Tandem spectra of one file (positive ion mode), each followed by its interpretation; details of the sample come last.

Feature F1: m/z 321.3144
• 55.055 = 32.5 <C4H7+>
• 57.071 = 16.5 <C4H9+>
• 67.055 = 25.2 <C5H7+>
• 69.070 = 50.8 <C5H9+>
• 81.070 = 37.5 <C6H9+>
• 83.086 = 36.9 <C6H11+>
• 93.070 = 10.8 <C7H9+>
• 95.086 = 34.4 <C7H11+>
• 97.101 = 26.6 <C7H13+>
• 109.101 = 19.1 <C8H13+>
• 111.117 = 11.6 <C8H15+>
• 121.101 = 10.2 <C9H13+>
• 303.304 = 17.6 <C22H39+ (H2O lost)>
• 321.314 = 100.0 <precursor>
Interpretation: The ion is C22H41O+. Confidence 1.00. tR 549 s.

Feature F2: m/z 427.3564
• 55.055 = 28.4 <C4H7+>
• 57.071 = 8.0 <C4H9+>
• 69.070 = 23.6 <C5H9+>
• 71.086 = 6.0 <C5H11+>
• 81.070 = 13.1 <C6H9+>
• 83.086 = 52.3 <C6H11+>
• 93.070 = 4.9 <C7H9+>
• 95.086 = 5.1 <C7H11+>
• 97.101 = 4.2 <C7H13+>
• 107.086 = 4.4 <C8H11+>
• 109.101 = 4.4 <C8H13+>
• 271.205 = 3.9 <C19H27O+ (C10H20O lost)>
• 409.342 = 4.1
• 427.356 = 100.0 <precursor>
Interpretation: The ion is C29H47O2+. Confidence 1.00. tR 552 s.

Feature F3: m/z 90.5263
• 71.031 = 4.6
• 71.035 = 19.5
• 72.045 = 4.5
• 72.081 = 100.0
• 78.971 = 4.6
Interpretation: Unknown. tR 559 s.

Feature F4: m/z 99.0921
• 54.035 = 4.2 <C3H4N+ (C2H7N lost)>
• 56.050 = 80.0 <C3H6N+ (C2H5N lost)>
• 57.045 = 26.5 <C2H5N2+ (C3H6 lost)>
• 58.029 = 23.2
• 58.066 = 30.4 <C3H8N+ (C2H3N lost)>
• 67.042 = 3.6
• 71.061 = 10.2 <C3H7N2+ (C2H4 lost)>
• 72.045 = 35.5
• 81.045 = 28.6
• 82.029 = 3.5
• 82.066 = 100.0 <C5H8N+ (NH3 lost)>
• 99.092 = 53.0 <precursor>
Interpretation: The ion is C5H11N2+. Confidence 0.99. tR 560 s.

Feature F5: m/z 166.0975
• 83.061 = 6.7 <C4H7N2+ (C4H5NO lost)>
• 84.045 = 8.2 <C4H6NO+ (C4H6N2 lost)>
• 107.061 = 3.9
• 120.081 = 6.0
• 124.087 = 100.0 <C6H10N3+ (C2H2O lost)>
• 125.071 = 7.0 <C6H9N2O+ (C2H3N lost)>
• 125.082 = 13.5
• 142.967 = 3.6
• 148.087 = 3.7
• 149.082 = 3.2
• 166.097 = 39.3 <precursor>
Interpretation: Likely formula C8H11N3O ([M+H]+, ion C8H12N3O+). Confidence 0.87. tR 562 s.
Structure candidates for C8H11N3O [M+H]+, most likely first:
  N-(2,5-dimethylpyrimidin-4-yl)acetamide, CC(=O)Nc1nc(C)ncc1C (in silico) 9%
  CC(=O)Nc1cnc(C)nc1C (in silico) 4%
  CC(=O)Nc1nc(C)cnc1C (in silico) 4%
  other 83%

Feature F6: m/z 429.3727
• 57.071 = 5.6 <C4H9+>
• 67.055 = 5.4 <C5H7+>
• 69.070 = 9.4 <C5H9+>
• 79.055 = 4.7
• 81.070 = 20.2 <C6H9+>
• 93.070 = 5.9 <C7H9+>
• 95.086 = 17.0 <C7H11+>
• 107.086 = 6.6 <C8H11+>
• 109.101 = 6.3 <C8H13+>
• 157.101 = 5.0 <C12H13+>
• 159.117 = 5.8 <C12H15+>
• 175.112 = 6.7 <C12H15O+>
• 411.361 = 7.1 <C29H47O+ (H2O lost)>
• 429.372 = 100.0 <precursor>
Interpretation: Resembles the [M+H-H2O]+ spectrum of cholestan-6-oxo-3,5-diol (LMST01010126) (CC(C)CCCC(C)C1CCC2C3CC(=O)C4(O)CC(O)CCC4(C)C3CCC12C, m/z 401.3414); the precursor differs by +C2H4. Ion formula C29H49O2+. The link is tentative. tR 563 s.

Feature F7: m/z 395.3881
• 55.055 = 46.2 <C4H7+>
• 57.071 = 100.0 <C4H9+>
• 67.055 = 31.6 <C5H7+>
• 69.070 = 68.5 <C5H9+>
• 71.086 = 80.9 <C5H11+>
• 81.070 = 59.7 <C6H9+>
• 83.086 = 40.9 <C6H11+>
• 85.102 = 49.3 <C6H13+>
• 93.070 = 30.1 <C7H9+>
• 95.086 = 53.0 <C7H11+>
• 97.102 = 37.8 <C7H13+>
• 107.086 = 28.5 <C8H11+>
• 109.101 = 24.5 <C8H13+>
• 135.116 = 25.0 <C10H15+>
Interpretation: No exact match. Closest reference: FA 22:1 ([M+H]+ 339.3258), shifted by +56.0626 (+C4H8). Ion C26H51O2+, neutral C26H50O2. Most simply C4H8 more (longer chain), position undetermined. The formula is firmer than the structure. tR 568 s.

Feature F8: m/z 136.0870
• 54.035 = 7.1 <C3H4N+ (C4H6N2 lost)>
• 68.050 = 20.2 <C4H6N+ (C3H4N2 lost)>
• 81.045 = 1.8
• 82.066 = 1.8
• 91.055 = 8.5
• 95.061 = 33.2 <C5H7N2+ (C2H3N lost)>
• 96.068 = 25.0
• 108.055 = 2.1 <C5H6N3+ (C2H4 lost)>
• 109.011 = 5.7
• 109.076 = 46.0 <C6H9N2+ (HCN lost)>
• 118.065 = 2.6
• 119.060 = 4.5 <C7H7N2+ (NH3 lost)>
• 121.089 = 2.7
• 136.087 = 100.0 <precursor>
Interpretation: The ion is C7H10N3+. Confidence 1.00. tR 569 s.

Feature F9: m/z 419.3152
• 57.071 = 50.2 <C4H9+>
• 69.070 = 3.1
• 71.086 = 100.0 <C5H11+>
• 85.102 = 52.1 <C6H13+>
• 127.148 = 3.5
• 149.023 = 88.6 <C8H5O3+>
• 251.046 = 8.9
• 307.107 = 4.7
• 363.171 = 8.3
Interpretation: Precursor ion composition C26H43O4+; no structure assigned. tR 569 s.

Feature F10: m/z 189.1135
• 66.034 = 11.8 <C4H4N+ (C6H9N3 lost)>
• 106.905 = 4.2
• 107.061 = 30.4 <C6H7N2+ (C4H6N2 lost)>
• 118.950 = 4.2
• 119.957 = 2.9
• 120.965 = 13.1
• 147.117 = 2.4
• 148.087 = 43.5 <C8H10N3+ (C2H3N lost)>
• 172.087 = 16.0 <C10H10N3+ (NH3 lost)>
• 189.113 = 100.0 <precursor>
Interpretation: The ion is C10H13N4+. Confidence 0.98. tR 569 s.

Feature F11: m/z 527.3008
• 83.050 = 12.3 <C5H7O+>
• 107.049 = 4.6 <C7H7O+>
• 147.080 = 22.5 <C10H11O+>
• 149.060 = 10.3 <C9H9O2+>
• 163.112 = 100.0 <C11H15O+>
• 527.300 = 39.7 <precursor>
Interpretation: Formula only (level 4): ion C31H43O7+; adduct uncertain. tR 571 s.

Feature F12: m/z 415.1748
• 83.050 = 15.6 <C5H7O+>
• 107.049 = 100.0 <C7H7O+>
• 121.065 = 3.2
• 159.080 = 4.1 <C11H11O+>
• 415.175 = 26.9 <precursor>
Interpretation: Level 4: C23H27O7+. tR 572 s.

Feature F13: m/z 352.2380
• 71.086 = 20.3 <C5H11+ from *C(C)(C)CC>
• 212.082 = 8.1 <C12H10N3O+ (C10H20 lost)>
• 224.082 = 1.0 <C13H10N3O+ (C9H20 lost)>
• 252.113 = 1.0 <C15H14N3O+ (C7H16 lost)>
• 282.160 = 33.0 <C17H20N3O+ (C5H10 lost)>
• 352.238 = 100.0 <precursor>
Interpretation: Level 2: C22H29N3O | [M+H]+ | CCC(C)(C)c1cc(-n2nc3ccccc3n2)c(O)c(C(C)(C)CC)c1. tR 573 s.

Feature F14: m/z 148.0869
• 66.034 = 10.9 <C4H4N+ (C4H6N2 lost)>
• 80.050 = 6.5 <C5H6N+ (C3H4N2 lost)>
• 105.070 = 4.5
• 107.061 = 32.9 <C6H7N2+ (C2H3N lost)>
• 108.068 = 2.8
• 111.079 = 3.4
• 121.076 = 4.5 <C7H9N2+ (HCN lost)>
• 148.087 = 100.0 <precursor>
Interpretation: The ion is C8H10N3+. Confidence 1.00. tR 574 s.

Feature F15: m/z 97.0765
• 54.035 = 2.0 <C3H4N+ (C2H5N lost)>
• 56.050 = 21.2 <C3H6N+ (C2H3N lost)>
• 57.058 = 1.6
• 68.050 = 2.0 <C4H6N+ (CH3N lost)>
• 69.045 = 1.5 <C3H5N2+ (C2H4 lost)>
• 70.066 = 16.2 <C4H8N+ (HCN lost)>
• 80.050 = 4.9 <C5H6N+ (NH3 lost)>
• 82.053 = 3.0
• 97.076 = 100.0 <precursor>
Interpretation: The ion is C5H9N2+. Confidence 1.00. tR 575 s.

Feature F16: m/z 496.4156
• 70.066 = 30.8 <C4H8N+>
• 91.055 = 27.7 <C7H7+>
• 117.070 = 12.2 <C9H9+>
• 129.069 = 6.1 <C10H9+>
• 141.070 = 5.6 <C11H9+>
• 165.069 = 4.7 <C13H9+>
• 167.085 = 19.5 <C13H11+>
• 169.101 = 10.1 <C13H13+>
• 180.093 = 4.4
• 195.117 = 100.0 <C15H15+>
• 212.143 = 25.9 <C15H18N+>
• 213.128 = 10.0 <C15H17O+>
• 230.154 = 13.3 <C15H20NO+>
• 496.411 = 4.2 <precursor>
Interpretation: Tentative composition C33H54NO2+. Confidence 0.63. tR 579 s.

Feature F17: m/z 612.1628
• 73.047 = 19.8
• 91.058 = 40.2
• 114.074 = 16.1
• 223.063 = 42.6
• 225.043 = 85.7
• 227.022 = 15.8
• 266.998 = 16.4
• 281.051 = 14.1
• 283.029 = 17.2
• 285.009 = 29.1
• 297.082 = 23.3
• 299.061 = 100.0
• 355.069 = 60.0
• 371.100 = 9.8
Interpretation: No confident match or formula. tR 582 s.

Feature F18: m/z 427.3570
• 55.055 = 10.4 <C4H7+>
• 57.071 = 30.3 <C4H9+>
• 69.071 = 38.1 <C5H9+>
• 71.086 = 24.7 <C5H11+>
• 81.070 = 20.7 <C6H9+>
• 83.086 = 20.6 <C6H11+>
• 85.102 = 11.5 <C6H13+>
• 93.070 = 22.4 <C7H9+>
• 95.086 = 31.4 <C7H11+>
• 109.101 = 10.0 <C8H13+>
• 121.065 = 19.4 <C8H9O+>
• 173.096 = 9.9 <C12H13O+>
• 409.349 = 26.3 <C29H45O+ (H2O lost)>
• 427.356 = 100.0 <precursor>
Interpretation: The ion is C29H47O2+. Likely class: Steroids and steroid derivatives. Confidence 1.00. tR 582 s.

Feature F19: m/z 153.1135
• 68.050 = 8.7 <C4H6N+ (C3H7N3 lost)>
• 69.045 = 9.2 <C3H5N2+ (C4H8N2 lost)>
• 70.066 = 26.0 <C4H8N+ (C3H5N3 lost)>
• 71.061 = 9.6 <C3H7N2+ (C4H6N2 lost)>
• 85.076 = 18.4 <C4H9N2+ (C3H4N2 lost)>
• 89.002 = 10.2
• 95.061 = 18.3 <C5H7N2+ (C2H6N2 lost)>
• 110.072 = 44.1 <C5H8N3+ (C2H5N lost)>
• 111.080 = 18.5
• 111.092 = 24.7 <C6H11N2+ (CH2N2 lost)>
• 112.018 = 13.7
• 112.087 = 89.3 <C5H10N3+ (C2H3N lost)>
• 136.087 = 25.8 <C7H10N3+ (NH3 lost)>
• 153.113 = 100.0 <precursor>
Interpretation: The ion is C7H13N4+. Confidence 1.00. tR 583 s.

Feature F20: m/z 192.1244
• 68.050 = 14.4 <C4H6N+ (C5H8N4 lost)>
• 108.056 = 12.7 <C5H6N3+ (C4H8N2 lost)>
• 109.076 = 23.1 <C6H9N2+ (C3H5N3 lost)>
• 110.072 = 55.1 <C5H8N3+ (C4H6N2 lost)>
• 111.079 = 23.1
• 112.087 = 19.2 <C5H10N3+ (C4H4N2 lost)>
• 124.087 = 16.0 <C6H10N3+ (C3H4N2 lost)>
• 133.076 = 14.0 <C8H9N2+ (CH5N3 lost)>
• 134.071 = 14.8 <C7H8N3+ (C2H6N2 lost)>
• 149.082 = 27.7 <C7H9N4+ (C2H5N lost)>
• 150.103 = 21.9 <C8H12N3+ (CH2N2 lost)>
• 151.098 = 39.5 <C7H11N4+ (C2H3N lost)>
• 175.098 = 13.3 <C9H11N4+ (NH3 lost)>
• 192.124 = 100.0 <precursor>
Interpretation: The ion is C9H14N5+. Confidence 0.98. tR 586 s.

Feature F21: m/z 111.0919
• 56.050 = 1.6 <C3H6N+ (C3H5N lost)>
• 68.050 = 5.0 <C4H6N+ (C2H5N lost)>
• 69.045 = 1.5 <C3H5N2+ (C3H6 lost)>
• 70.066 = 31.4 <C4H8N+ (C2H3N lost)>
• 83.061 = 2.6 <C4H7N2+ (C2H4 lost)>
• 84.081 = 1.6 <C5H10N+ (HCN lost)>
• 88.005 = 11.4
• 94.065 = 3.0 <C6H8N+ (NH3 lost)>
• 96.069 = 1.4
• 97.010 = 6.3
• 111.092 = 100.0 <precursor>
Interpretation: The ion is C6H11N2+. Confidence 1.00. tR 588 s.

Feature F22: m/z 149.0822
• 67.030 = 31.4 <C3H3N2+ (C4H6N2 lost)>
• 68.050 = 4.1 <C4H6N+ (C3H3N3 lost)>
• 79.029 = 2.4 <C4H3N2+ (C3H6N2 lost)>
• 81.045 = 7.7 <C4H5N2+ (C3H4N2 lost)>
• 95.060 = 2.3 <C5H7N2+ (C2H2N2 lost)>
• 106.040 = 6.4 <C5H4N3+ (C2H5N lost)>
• 107.061 = 7.2 <C6H7N2+ (CH2N2 lost)>
• 108.056 = 9.9 <C5H6N3+ (C2H3N lost)>
• 108.069 = 9.6 <C6H8N2+•>
• 109.064 = 2.6
• 122.071 = 28.3 <C6H8N3+ (HCN lost)>
• 132.055 = 2.3 <C7H6N3+ (NH3 lost)>
• 140.082 = 8.0
• 149.082 = 100.0 <precursor>
Interpretation: The ion is C7H9N4+. Confidence 1.00. tR 590 s.

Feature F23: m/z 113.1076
• 54.035 = 13.7 <C3H4N+ (C3H9N lost)>
• 60.045 = 3.6
• 70.066 = 8.2 <C4H8N+ (C2H5N lost)>
• 83.061 = 100.0 <C4H7N2+ (C2H6 lost)>
• 86.061 = 5.0
• 95.061 = 6.4
• 96.081 = 7.2 <C6H10N+ (NH3 lost)>
• 113.107 = 7.4 <precursor>
Interpretation: Likely formula C6H12N2 ([M+H]+, ion C6H13N2+). Confidence 0.96. tR 590 s.

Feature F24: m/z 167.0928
• 56.050 = 7.9 <C3H6N+ (C4H5N3O lost)>
• 59.061 = 9.1 <C2H7N2+ (C5H4N2O lost)>
• 70.066 = 7.3 <C4H8N+ (C3H3N3O lost)>
• 83.061 = 6.8 <C4H7N2+ (C3H4N2O lost)>
• 85.076 = 7.9 <C4H9N2+ (C3H2N2O lost)>
• 109.076 = 19.0 <C6H9N2+ (CH2N2O lost)>
• 110.084 = 5.2
• 111.092 = 7.0 <C6H11N2+ (CN2O lost)>
• 112.087 = 5.8 <C5H10N3+ (C2HNO lost)>
• 124.087 = 13.7 <C6H10N3+ (HNCO lost)>
• 125.082 = 100.0 <C5H9N4+ (C2H2O lost)>
• 126.103 = 7.2
• 150.102 = 19.6
• 167.091 = 12.2 <precursor>
Interpretation: Likely formula C7H10N4O ([M+H]+, ion C7H11N4O+). Confidence 0.90. tR 592 s.
Structure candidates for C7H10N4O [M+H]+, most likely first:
  CC(=O)Nc1nc(C)nc(C)n1 (in silico) 9%
  CC(=O)Nc1nnc(C)c(C)n1 (in silico) 5%
  N-(4-amino-2-methylpyrimidin-5-yl)acetamide, CC(=O)Nc1cnc(C)nc1N 4%
  other 82%

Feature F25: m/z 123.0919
• 54.035 = 1.7 <C3H4N+ (C4H7N lost)>
• 80.050 = 3.4 <C5H6N+ (C2H5N lost)>
• 81.045 = 4.3 <C4H5N2+ (C3H6 lost)>
• 82.053 = 42.2
• 82.066 = 6.7 <C5H8N+ (C2H3N lost)>
• 95.049 = 1.7
• 95.061 = 2.7 <C5H7N2+ (C2H4 lost)>
• 96.056 = 1.9
• 96.064 = 1.6
• 96.081 = 2.3 <C6H10N+ (HCN lost)>
• 108.068 = 1.7
• 123.092 = 100.0 <precursor>
Interpretation: Likely formula C7H10N2 ([M+H]+, ion C7H11N2+). Confidence 0.95. tR 593 s.

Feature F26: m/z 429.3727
• 57.071 = 18.9 <C4H9+>
• 71.086 = 12.2 <C5H11+>
• 81.070 = 8.2 <C6H9+>
• 85.102 = 7.8 <C6H13+>
• 95.086 = 6.3 <C7H11+>
• 109.101 = 6.3 <C8H13+>
• 137.096 = 8.0 <C9H13O+>
• 149.096 = 15.4 <C10H13O+>
• 163.112 = 21.9 <C11H15O+>
• 165.091 = 100.0 <C10H13O2+>
• 177.091 = 11.1 <C11H13O2+>
• 191.107 = 10.2 <C12H15O2+>
• 205.122 = 10.2 <C13H17O2+>
• 429.372 = 70.7 <precursor>
Interpretation: The ion is C29H49O2+. Confidence 0.98. tR 594 s.

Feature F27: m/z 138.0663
• 56.050 = 100.0 <C3H6N+ (C3H2N2O lost)>
• 68.050 = 13.3 <C4H6N+ (C2H2N2O lost)>
• 69.045 = 15.6 <C3H5N2+ (C3H3NO lost)>
• 70.066 = 22.5 <C4H8N+ (C2N2O lost)>
• 80.050 = 21.5 <C5H6N+ (CH2N2O lost)>
• 83.061 = 19.3 <C4H7N2+ (C2HNO lost)>
• 94.065 = 14.8
• 95.061 = 32.4 <C5H7N2+ (HNCO lost)>
• 96.056 = 13.9 <C4H6N3+ (C2H2O lost)>
• 97.040 = 14.8 <C4H5N2O+ (C2H3N lost)>
• 97.076 = 65.1
• 111.092 = 12.2
• 121.076 = 48.2
• 138.066 = 34.2 <precursor>
Interpretation: The ion is C6H8N3O+. Confidence 1.00. tR 595 s.

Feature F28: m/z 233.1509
• 68.050 = 12.1 <C4H6N+ (C7H11N5 lost)>
• 95.060 = 8.1 <C5H7N2+ (C6H10N4 lost)>
• 97.076 = 7.2 <C5H9N2+ (C6H8N4 lost)>
• 109.076 = 9.8 <C6H9N2+ (C5H8N4 lost)>
• 110.071 = 26.2 <C5H8N3+ (C6H9N3 lost)>
• 112.087 = 10.3 <C5H10N3+ (C6H7N3 lost)>
• 124.087 = 9.6 <C6H10N3+ (C5H7N3 lost)>
• 136.087 = 11.5 <C7H10N3+ (C4H7N3 lost)>
• 149.081 = 7.4
• 151.098 = 13.3 <C7H11N4+ (C4H6N2 lost)>
• 190.109 = 9.6 <C9H12N5+ (C2H5N lost)>
• 192.124 = 9.7 <C9H14N5+ (C2H3N lost)>
• 216.123 = 9.5
• 233.152 = 100.0 <precursor>
Interpretation: The ion is C11H17N6+. Confidence 0.93. tR 596 s.

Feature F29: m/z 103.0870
• 56.050 = 3.1
• 58.066 = 3.2
• 59.061 = 100.0 <C2H7N2+ (C2H4O lost)>
• 60.045 = 16.8 <C2H6NO+ (C2H5N lost)>
• 86.060 = 3.0
• 86.097 = 3.2
• 103.087 = 13.4 <precursor>
Interpretation: Likely formula C4H10N2O ([M+H]+, ion C4H11N2O+). Confidence 0.92. tR 597 s.
Structure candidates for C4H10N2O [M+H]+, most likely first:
  2,5-dimethyl-1,3,4-oxadiazolidine, CC1NNC(C)O1 9%
  3,5-dimethyl-1,2,4-oxadiazolidine, CC1NOC(C)N1 3%
  other 88%

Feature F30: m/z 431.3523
• 57.071 = 26.1 <C4H9+>
• 71.086 = 14.8 <C5H11+>
• 81.070 = 13.5 <C6H9+>
• 85.102 = 8.0 <C6H13+>
• 95.086 = 9.5 <C7H11+>
• 137.060 = 19.7 <C8H9O2+>
• 151.075 = 40.0 <C9H11O2+>
• 165.054 = 10.7 <C9H9O3+>
• 165.091 = 14.5 <C10H13O2+>
• 167.070 = 100.0 <C9H11O3+>
• 193.086 = 8.7 <C11H13O3+>
• 207.101 = 15.6 <C12H15O3+>
• 221.117 = 7.7 <C13H17O3+>
• 431.351 = 63.1 <precursor>
Interpretation: The ion is C28H47O3+. Likely class: Prenol lipids. Confidence 0.99. tR 599 s.

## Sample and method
Acquired on: Q Exactive Plus
Run details: material: backyard soil; state: OK; extract: methanol/dichloromethane/ethyl acetate/acetonitrile 1:1:1:1; setting: city: Oklahoma City; method: C18 reverse phase, positive mode, Q Exactive Plus
Title: Universtiy of Oklahoma USA soils 2019
